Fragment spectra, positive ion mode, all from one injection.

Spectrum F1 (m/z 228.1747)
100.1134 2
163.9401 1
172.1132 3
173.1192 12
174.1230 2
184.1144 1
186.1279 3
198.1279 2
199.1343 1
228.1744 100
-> Composition C16H22N+; not identified further. tR 218 s.
Fragment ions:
- 228.1744 = C16H22N+ (precursor)
- 199.1343 = C14H17N+•
- 198.1279 = C14H16N+ loss of C2H6
- 186.1279 = C13H16N+ loss of C3H6
- 173.1192 = C12H15N+•

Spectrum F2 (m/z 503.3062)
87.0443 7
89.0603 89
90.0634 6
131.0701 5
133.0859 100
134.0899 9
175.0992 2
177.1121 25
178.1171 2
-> [M+H]+ of undecaethylene glycol (C22H46O12); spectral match. OCCOCCOCCOCCOCCOCCOCCOCCOCCOCCOCCO. Belongs to Organic oxygen compounds > Organooxygen compounds. tR 201 s.
Fragment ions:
- 177.1121 = C8H17O4+ (*CCOCCOCCOCCO)
- 133.0859 = C6H13O3+ (*CCOCCOCCO)
- 131.0701 = C6H11O3+
- 89.0603 = C4H9O2+ (*CCOCCO)
- 87.0443 = C4H7O2+

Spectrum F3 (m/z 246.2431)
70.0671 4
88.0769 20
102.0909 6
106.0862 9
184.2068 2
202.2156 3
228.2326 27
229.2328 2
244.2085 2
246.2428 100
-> Composition C14H32NO2+; not identified further. Likely class: Fatty Acyls. tR 277 s.
Fragment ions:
- 246.2428 = C14H32NO2+ (precursor)
- 228.2326 = C14H30NO+ loss of H2O
- 202.2156 = C12H28NO+ loss of C2H4O

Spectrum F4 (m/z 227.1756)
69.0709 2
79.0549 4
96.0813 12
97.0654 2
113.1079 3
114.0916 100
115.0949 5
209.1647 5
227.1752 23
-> Composition C12H23N2O2+; not identified further. tR 82 s.
Fragment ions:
- 227.1752 = C12H23N2O2+ (precursor)
- 209.1647 = C12H21N2O+ loss of H2O
- 114.0916 = C6H12NO+ loss of C6H11NO
- 96.0813 = C6H10N+ loss of C6H13NO2
- 79.0549 = C6H7+ loss of C6H16N2O2

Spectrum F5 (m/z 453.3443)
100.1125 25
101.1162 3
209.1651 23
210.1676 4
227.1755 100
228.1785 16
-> Composition C24H45N4O4+; not identified further. tR 118 s.
Fragment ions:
- 227.1755 = C12H23N2O2+
- 209.1651 = C12H21N2O+
- 100.1125 = C6H14N+

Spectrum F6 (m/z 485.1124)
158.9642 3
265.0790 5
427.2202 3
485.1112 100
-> Composition C23H21F3N2NaO3S+; not identified further. This ion alone may not settle the call. tR 461 s.

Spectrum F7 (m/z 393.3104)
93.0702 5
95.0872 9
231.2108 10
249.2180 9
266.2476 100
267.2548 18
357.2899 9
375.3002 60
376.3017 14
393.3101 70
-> Composition C23H41N2O3+; not identified further. tR 315 s.
Fragment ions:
- 393.3101 = C23H41N2O3+ (precursor)
- 375.3002 = C23H39N2O2+ loss of H2O
- 357.2899 = C23H37N2O+ loss of 2 H2O
- 266.2476 = C17H32NO+ loss of C6H9NO2
- 231.2108 = C17H27+ loss of C6H14N2O3
- 93.0702 = C7H9+

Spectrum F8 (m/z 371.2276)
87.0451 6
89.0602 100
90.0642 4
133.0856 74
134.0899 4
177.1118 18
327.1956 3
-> [M+H]+ of C16H34O9: Octaethylene glycol, OCCOCCOCCOCCOCCOCCOCCOCCO. Likely class: Organooxygen compounds. tR 180 s.
Fragment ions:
- 177.1118 = C8H17O4+ (*CCOCCOCCOCCO)
- 133.0856 = C6H13O3+ (*CCOCCOCCO)
- 89.0602 = C4H9O2+ (*CCOCCO)
Ranked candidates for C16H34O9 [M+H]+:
- Octaethylene glycol, OCCOCCOCCOCCOCCOCCOCCOCCO: 92%
- something else: 8%

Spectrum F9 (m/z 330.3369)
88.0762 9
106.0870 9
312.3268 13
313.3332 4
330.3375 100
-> Composition C20H44NO2+; not identified further. tR 389 s.
Fragment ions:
- 330.3375 = C20H44NO2+ (precursor)
- 312.3268 = C20H42NO+ loss of H2O

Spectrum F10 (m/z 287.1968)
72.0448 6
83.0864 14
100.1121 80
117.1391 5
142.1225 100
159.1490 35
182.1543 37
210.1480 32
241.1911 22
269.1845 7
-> Likely formula C14H26N2O4 ([M+H]+, ion C14H27N2O4+). Likely class: Fatty Acyls. tR 185 s.
Fragment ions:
- 241.1911 = C13H25N2O2+ loss of CH2O2
- 210.1480 = C12H20NO2+ loss of C2H7NO2
- 182.1543 = C11H20NO+ loss of C3H7NO3
- 159.1490 = C8H19N2O+ loss of C6H8O3
- 142.1225 = C8H16NO+ loss of C6H11NO3
- 117.1391 = C6H17N2+ loss of C8H10O4
- 100.1121 = C6H14N+ loss of C8H13NO4
- 72.0448 = C3H6NO+
Ranked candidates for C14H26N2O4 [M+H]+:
- CC(=O)NCCCCCCNC(=O)CCCCC(=O)O (in silico): 23%
- something else: 77%

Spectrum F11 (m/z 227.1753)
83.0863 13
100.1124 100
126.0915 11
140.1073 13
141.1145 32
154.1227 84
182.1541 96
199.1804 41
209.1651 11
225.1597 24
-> Composition C12H23N2O2+; not identified further. tR 213 s.
Fragment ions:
- 209.1651 = C12H21N2O+ loss of H2O
- 199.1804 = C11H23N2O+ loss of CO
- 182.1541 = C11H20NO+ loss of CH3NO
- 154.1227 = C9H16NO+ loss of C3H7NO
- 140.1073 = C8H14NO+ loss of C4H9NO
- 126.0915 = C7H12NO+ loss of C5H11NO
- 100.1124 = C6H14N+ loss of C6H9NO2
- 83.0863 = C6H11+ loss of C6H12N2O2

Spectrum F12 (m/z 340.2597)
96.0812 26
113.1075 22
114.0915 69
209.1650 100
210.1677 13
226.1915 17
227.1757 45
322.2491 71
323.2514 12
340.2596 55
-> Composition C18H34N3O3+; not identified further. Likely class: Lactams. tR 181 s.
Fragment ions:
- 340.2596 = C18H34N3O3+ (precursor)
- 322.2491 = C18H32N3O2+ loss of H2O
- 227.1757 = C12H23N2O2+ loss of C6H11NO
- 226.1915 = C12H24N3O+ loss of C6H10O2
- 209.1650 = C12H21N2O+ loss of C6H13NO2
- 114.0915 = C6H12NO+
- 113.1075 = C6H13N2+
- 96.0812 = C6H10N+

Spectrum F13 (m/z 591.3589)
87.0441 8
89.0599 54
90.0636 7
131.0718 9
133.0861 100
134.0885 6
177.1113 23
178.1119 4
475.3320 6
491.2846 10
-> [M+H]+, C26H54O14, OCCOCCOCCOCCOCCOCCOCCOCCOCCOCCOCCOCCOCCO, HO-PEG13-OH [level 2]. tR 212 s.
Fragment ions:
- 177.1113 = C8H17O4+ (*CCOCCOCCOCCO)
- 133.0861 = C6H13O3+ (*CCOCCOCCO)
- 89.0599 = C4H9O2+ (*CCOCCO)
- 87.0441 = C4H7O2+

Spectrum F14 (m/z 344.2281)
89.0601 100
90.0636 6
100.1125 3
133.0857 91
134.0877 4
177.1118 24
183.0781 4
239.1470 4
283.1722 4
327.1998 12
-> [M+NH4]+ of C14H30O8: heptaethylene glycol, OCCOCCOCCOCCOCCOCCOCCO. Likely class: Organooxygen compounds. tR 170 s.
Fragment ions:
- 327.1998 = C14H31O8+ loss of NH3
- 177.1118 = C8H17O4+ (*CCOCCOCCOCCO)
- 133.0857 = C6H13O3+ (*CCOCCOCCO)
- 89.0601 = C4H9O2+ (*CCOCCO)
Ranked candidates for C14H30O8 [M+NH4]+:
- heptaethylene glycol, OCCOCCOCCOCCOCCOCCOCCO: 96%
- something else: 4%

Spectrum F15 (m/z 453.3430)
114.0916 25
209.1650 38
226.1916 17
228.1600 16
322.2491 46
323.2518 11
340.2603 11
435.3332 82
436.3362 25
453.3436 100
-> Composition C24H45N4O4+; not identified further. Likely class: Lactams. tR 204 s.
Fragment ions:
- 453.3436 = C24H45N4O4+ (precursor)
- 435.3332 = C24H43N4O3+ loss of H2O
- 322.2491 = C18H32N3O2+ loss of C6H13NO2
- 228.1600 = C12H22NO3+
- 226.1916 = C12H24N3O+
- 209.1650 = C12H21N2O+
- 114.0916 = C6H12NO+

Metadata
Source given for the study: Marine Sediment
Acquired on: impact
Study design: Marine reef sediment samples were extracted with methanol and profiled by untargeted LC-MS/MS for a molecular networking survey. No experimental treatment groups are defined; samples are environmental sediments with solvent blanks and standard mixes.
Extract: 50% methanol
Method: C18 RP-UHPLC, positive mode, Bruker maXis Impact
Material: marine reef sediment
Project: SEED Sediment Samples Dec 2018
